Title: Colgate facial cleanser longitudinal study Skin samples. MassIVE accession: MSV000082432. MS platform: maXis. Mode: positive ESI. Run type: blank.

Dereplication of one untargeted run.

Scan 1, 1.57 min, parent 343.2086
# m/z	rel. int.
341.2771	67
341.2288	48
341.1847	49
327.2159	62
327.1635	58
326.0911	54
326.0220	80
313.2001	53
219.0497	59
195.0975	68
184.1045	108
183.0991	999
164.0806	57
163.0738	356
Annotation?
Composition C16H32NaO6+; not identified further. Estimated probability 0.97.
Fragment ions: 183.0991 C8H16NaO3+; 195.0975 C9H16NaO3+; 313.2001 C15H30NaO5+

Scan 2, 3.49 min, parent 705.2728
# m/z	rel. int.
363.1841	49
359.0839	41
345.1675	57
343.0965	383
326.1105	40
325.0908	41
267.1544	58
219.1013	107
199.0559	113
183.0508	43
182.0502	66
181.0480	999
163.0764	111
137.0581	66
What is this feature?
Likely formula C35H44O15 ([M+H]+, ion C35H45O15+). Likely class: Lignan glycosides. Estimated probability 0.94.
Possible structures for C35H44O15 [M+H]+ (probability): 0.16 COc1cc(CC(CO)C(CO)Cc2ccc(OC3OC(COC(=O)c4cc(OC)c(O)c(OC)c4)C(O)C(O)C3O)c(OC)c2)ccc1O (in silico); 0.84 not listed
Fragment ions: 163.0764 C10H11O2+; 181.0480 C9H9O4+; 219.1013 C13H15O3+; 325.0908 C15H17O8+; 343.0965 C22H15O4+; 345.1675 C20H25O5+

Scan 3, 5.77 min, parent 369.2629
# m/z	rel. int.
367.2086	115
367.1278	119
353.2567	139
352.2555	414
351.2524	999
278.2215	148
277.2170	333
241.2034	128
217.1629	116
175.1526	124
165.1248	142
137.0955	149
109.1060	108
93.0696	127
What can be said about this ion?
Composition C21H37O5+; not identified further. Estimated probability 0.95.
Fragment ions: 93.0696 C7H9+; 137.0955 C9H13O+; 277.2170 C18H29O2+; 351.2524 C21H35O4+

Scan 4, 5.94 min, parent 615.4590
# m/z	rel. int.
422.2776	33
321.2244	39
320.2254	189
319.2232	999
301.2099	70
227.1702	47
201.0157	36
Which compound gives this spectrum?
Composition C36H64NaO6+; not identified further. Estimated probability 0.96.
Fragment ions: 319.2232 C18H32NaO3+

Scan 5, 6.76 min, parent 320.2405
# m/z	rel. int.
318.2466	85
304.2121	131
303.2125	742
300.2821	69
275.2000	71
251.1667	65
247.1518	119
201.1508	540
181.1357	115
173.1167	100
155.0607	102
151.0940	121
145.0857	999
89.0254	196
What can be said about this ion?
Composition C16H34NO5+; not identified further. Estimated probability 0.99.
Fragment ions: 145.0857 C7H13O3+; 173.1167 C9H17O3+; 247.1518 C12H23O5+; 304.2121 C15H30NO5+

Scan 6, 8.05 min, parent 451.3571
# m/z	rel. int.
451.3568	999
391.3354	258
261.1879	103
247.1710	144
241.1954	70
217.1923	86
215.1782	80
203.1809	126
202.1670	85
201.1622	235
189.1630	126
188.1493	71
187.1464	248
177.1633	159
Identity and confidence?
Composition C31H47O2+; not identified further. Likely class: Prenol lipids. Estimated probability 0.95.
Possible structures for C31H48O3 [M+H-H2O]+ (probability): 0.07 methyl betulonate, C=C(C)C1CCC2(C(=O)OC)CCC3(C)C(CCC4C5(C)CCC(=O)C(C)(C)C5CCC43C)C12; 0.03 COC(=O)C12CCC(C)(C)CC1C1=CCC3C4(C)CC=CC(C)(C)C4CCC3(C)C1(C)CC2O; 0.90 not listed
Fragment ions: 177.1633 C13H21+; 187.1464 C14H19+; 189.1630 C14H21+; 201.1622 C15H21+; 215.1782 C16H23+; 241.1954 C18H25+; 391.3354 C29H43+; 451.3568 C31H47O2+ precursor
